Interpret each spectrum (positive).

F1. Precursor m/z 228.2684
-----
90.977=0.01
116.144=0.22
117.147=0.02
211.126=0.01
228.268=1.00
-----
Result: Ion formula C15H34N+; adduct and structure open. Class: Organonitrogen compounds. Estimated probability 1.00. Observed at 440 s.
Annotated peaks: 116.144: C7H18N+ | 228.268: C15H34N+ precursor

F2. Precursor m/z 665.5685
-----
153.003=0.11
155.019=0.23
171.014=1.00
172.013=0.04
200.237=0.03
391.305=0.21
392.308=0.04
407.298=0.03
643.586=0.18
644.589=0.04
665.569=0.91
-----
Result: Not annotated. Observed at 436 s.

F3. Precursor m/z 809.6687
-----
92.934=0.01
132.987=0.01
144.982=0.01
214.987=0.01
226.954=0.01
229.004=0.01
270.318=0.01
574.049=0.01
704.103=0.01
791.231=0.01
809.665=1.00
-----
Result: Unassigned. Observed at 453 s.

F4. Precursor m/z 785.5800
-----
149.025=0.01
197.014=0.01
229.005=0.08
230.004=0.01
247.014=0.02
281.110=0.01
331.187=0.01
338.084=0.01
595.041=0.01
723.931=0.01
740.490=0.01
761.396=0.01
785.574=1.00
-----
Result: Not annotated. Observed at 439 s.

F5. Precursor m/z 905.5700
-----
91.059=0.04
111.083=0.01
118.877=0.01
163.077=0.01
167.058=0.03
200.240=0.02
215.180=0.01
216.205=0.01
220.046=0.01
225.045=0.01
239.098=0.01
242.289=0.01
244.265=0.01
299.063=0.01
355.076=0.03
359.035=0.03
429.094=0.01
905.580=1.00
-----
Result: No confident match or formula. Observed at 452 s.

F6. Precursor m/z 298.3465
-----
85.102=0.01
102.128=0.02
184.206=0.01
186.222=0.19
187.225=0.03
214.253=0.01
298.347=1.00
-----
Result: Ion formula C20H44N+; adduct and structure open. Class: Organonitrogen compounds. Estimated probability 0.97. Observed at 437 s.
Annotated peaks: 102.128: C6H16N+ | 186.222: C12H28N+ | 298.347: C20H44N+ precursor

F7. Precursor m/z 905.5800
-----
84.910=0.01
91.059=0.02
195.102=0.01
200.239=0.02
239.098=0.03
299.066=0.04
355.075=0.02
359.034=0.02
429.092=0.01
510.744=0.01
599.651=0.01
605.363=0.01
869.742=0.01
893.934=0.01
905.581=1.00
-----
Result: Unassigned. Observed at 457 s.

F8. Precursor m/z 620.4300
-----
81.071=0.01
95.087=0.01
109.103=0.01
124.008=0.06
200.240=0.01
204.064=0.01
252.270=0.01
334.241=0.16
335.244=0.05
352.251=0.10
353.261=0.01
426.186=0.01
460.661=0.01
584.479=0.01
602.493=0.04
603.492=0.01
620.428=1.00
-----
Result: No annotation. Observed at 455 s.

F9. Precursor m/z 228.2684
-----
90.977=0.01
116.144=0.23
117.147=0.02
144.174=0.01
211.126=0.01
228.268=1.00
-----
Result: Ion formula C15H34N+; adduct and structure open. Class: Organonitrogen compounds. Estimated probability 1.00. Observed at 446 s.
Annotated peaks: 116.144: C7H18N+ | 228.268: C15H34N+ precursor

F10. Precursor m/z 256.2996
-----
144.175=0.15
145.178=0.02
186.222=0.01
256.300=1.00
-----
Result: Ion formula C17H38N+; adduct and structure open. Class: Organonitrogen compounds. Estimated probability 1.00. Observed at 440 s.
Annotated peaks: 144.175: C9H22N+ | 186.222: C12H28N+ (C5H10 lost) | 256.300: C17H38N+ precursor

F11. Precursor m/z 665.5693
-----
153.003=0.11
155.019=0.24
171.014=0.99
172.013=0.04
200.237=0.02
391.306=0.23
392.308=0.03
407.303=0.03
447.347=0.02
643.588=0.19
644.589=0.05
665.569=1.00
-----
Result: Unknown. Observed at 447 s.

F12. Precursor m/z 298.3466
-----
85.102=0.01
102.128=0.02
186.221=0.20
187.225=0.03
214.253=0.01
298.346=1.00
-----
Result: Ion formula C20H44N+; adduct and structure open. Class: Organonitrogen compounds. Estimated probability 0.97. Observed at 448 s.
Annotated peaks: 102.128: C6H16N+ | 186.221: C12H28N+ | 298.346: C20H44N+ precursor

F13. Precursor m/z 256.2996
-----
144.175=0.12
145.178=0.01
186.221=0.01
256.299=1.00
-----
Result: Ion formula C17H38N+; adduct and structure open. Class: Organonitrogen compounds. Estimated probability 1.00. Observed at 451 s.
Annotated peaks: 144.175: C9H22N+ | 186.221: C12H28N+ (C5H10 lost) | 256.299: C17H38N+ precursor

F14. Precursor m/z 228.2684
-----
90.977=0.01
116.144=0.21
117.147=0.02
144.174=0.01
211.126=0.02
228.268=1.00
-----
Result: Ion formula C15H34N+; adduct and structure open. Class: Organonitrogen compounds. Estimated probability 1.00. Observed at 435 s.
Annotated peaks: 116.144: C7H18N+ | 228.268: C15H34N+ precursor

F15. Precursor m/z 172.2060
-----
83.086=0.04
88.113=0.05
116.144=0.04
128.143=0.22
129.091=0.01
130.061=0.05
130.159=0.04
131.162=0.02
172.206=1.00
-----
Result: Likely formula C11H25N ([M+H]+, ion C11H26N+). Class: Organonitrogen compounds. Estimated probability 0.92. Observed at 445 s.
Annotated peaks: 83.086: C6H11+ (C5H15N lost) | 88.113: C5H14N+ (C6H12 lost) | 116.144: C7H18N+ (C4H8 lost) | 128.143: C8H18N+ (C3H8 lost) | 130.159: C8H20N+ (C3H6 lost) | 172.206: C11H26N+ precursor

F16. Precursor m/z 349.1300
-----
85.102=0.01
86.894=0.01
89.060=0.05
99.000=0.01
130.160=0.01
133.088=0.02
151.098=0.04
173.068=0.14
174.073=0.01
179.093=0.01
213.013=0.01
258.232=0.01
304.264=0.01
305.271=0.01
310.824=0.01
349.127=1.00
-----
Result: Unknown. Observed at 450 s.

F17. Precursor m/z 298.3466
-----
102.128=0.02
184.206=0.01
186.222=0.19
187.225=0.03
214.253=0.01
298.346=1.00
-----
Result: Ion formula C20H44N+; adduct and structure open. Class: Organonitrogen compounds. Estimated probability 0.97. Observed at 443 s.
Annotated peaks: 102.128: C6H16N+ | 186.222: C12H28N+ | 298.346: C20H44N+ precursor

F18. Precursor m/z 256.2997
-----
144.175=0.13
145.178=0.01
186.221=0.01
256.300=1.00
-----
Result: Ion formula C17H38N+; adduct and structure open. Estimated probability 1.00. Observed at 456 s.
Annotated peaks: 144.175: C9H22N+ | 186.221: C12H28N+ (C5H10 lost) | 256.300: C17H38N+ precursor

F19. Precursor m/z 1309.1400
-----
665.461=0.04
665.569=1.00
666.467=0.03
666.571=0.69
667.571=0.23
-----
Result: Unassigned. Observed at 450 s.

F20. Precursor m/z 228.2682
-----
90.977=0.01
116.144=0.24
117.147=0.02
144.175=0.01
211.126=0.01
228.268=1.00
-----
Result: Ion formula C15H34N+; adduct and structure open. Class: Organonitrogen compounds. Estimated probability 1.00. Observed at 451 s.
Annotated peaks: 116.144: C7H18N+ | 228.268: C15H34N+ precursor

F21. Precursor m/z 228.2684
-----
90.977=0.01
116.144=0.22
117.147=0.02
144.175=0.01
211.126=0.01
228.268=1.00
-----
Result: Ion formula C15H34N+; adduct and structure open. Class: Organonitrogen compounds. Estimated probability 1.00. Observed at 457 s.
Annotated peaks: 116.144: C7H18N+ | 228.268: C15H34N+ precursor

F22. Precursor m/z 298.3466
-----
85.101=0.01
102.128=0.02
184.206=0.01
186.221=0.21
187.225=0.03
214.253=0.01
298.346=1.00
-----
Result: Ion formula C20H44N+; adduct and structure open. Class: Organonitrogen compounds. Estimated probability 0.97. Observed at 453 s.
Annotated peaks: 102.128: C6H16N+ | 186.221: C12H28N+ | 298.346: C20H44N+ precursor

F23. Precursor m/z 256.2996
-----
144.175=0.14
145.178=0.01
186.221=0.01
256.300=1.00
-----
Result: Ion formula C17H38N+; adduct and structure open. Estimated probability 1.00. Observed at 445 s.
Annotated peaks: 144.175: C9H22N+ | 186.221: C12H28N+ (C5H10 lost) | 256.300: C17H38N+ precursor

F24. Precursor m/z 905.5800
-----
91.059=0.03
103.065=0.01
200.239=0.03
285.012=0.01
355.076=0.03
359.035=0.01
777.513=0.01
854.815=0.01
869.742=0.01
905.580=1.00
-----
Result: Unassigned. Observed at 436 s.

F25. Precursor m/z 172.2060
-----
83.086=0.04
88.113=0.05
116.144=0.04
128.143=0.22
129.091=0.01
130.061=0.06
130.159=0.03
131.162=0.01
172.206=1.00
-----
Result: Likely formula C11H25N ([M+H]+, ion C11H26N+). Estimated probability 0.92. Observed at 451 s.
Annotated peaks: 83.086: C6H11+ (C5H15N lost) | 88.113: C5H14N+ (C6H12 lost) | 116.144: C7H18N+ (C4H8 lost) | 128.143: C8H18N+ (C3H8 lost) | 130.159: C8H20N+ (C3H6 lost) | 172.206: C11H26N+ precursor

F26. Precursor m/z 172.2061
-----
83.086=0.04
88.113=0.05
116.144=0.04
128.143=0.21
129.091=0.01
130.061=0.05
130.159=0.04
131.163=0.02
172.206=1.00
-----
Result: Likely formula C11H25N ([M+H]+, ion C11H26N+). Class: Organonitrogen compounds. Estimated probability 0.92. Observed at 440 s.
Annotated peaks: 83.086: C6H11+ (C5H15N lost) | 88.113: C5H14N+ (C6H12 lost) | 116.144: C7H18N+ (C4H8 lost) | 128.143: C8H18N+ (C3H8 lost) | 130.159: C8H20N+ (C3H6 lost) | 172.206: C11H26N+ precursor

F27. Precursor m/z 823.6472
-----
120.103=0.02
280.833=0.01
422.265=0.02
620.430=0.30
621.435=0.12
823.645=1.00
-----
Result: Unknown. Observed at 445 s.

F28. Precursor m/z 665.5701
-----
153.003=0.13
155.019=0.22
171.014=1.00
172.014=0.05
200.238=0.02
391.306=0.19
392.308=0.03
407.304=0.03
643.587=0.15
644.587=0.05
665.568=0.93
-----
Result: No confident match or formula. Observed at 452 s.

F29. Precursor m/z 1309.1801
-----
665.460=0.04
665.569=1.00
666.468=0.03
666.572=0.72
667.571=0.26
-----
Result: Not annotated. Observed at 449 s.

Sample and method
Source given for the study: Homo sapiens
Acquired on: Q Exactive
Preparation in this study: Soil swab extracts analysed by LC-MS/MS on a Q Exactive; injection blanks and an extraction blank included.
This injection: time: 14 days since placement; health: post rupture; treatment: corpse decomposition; material: soil beneath corpse left hip; setting: pine forest
Title: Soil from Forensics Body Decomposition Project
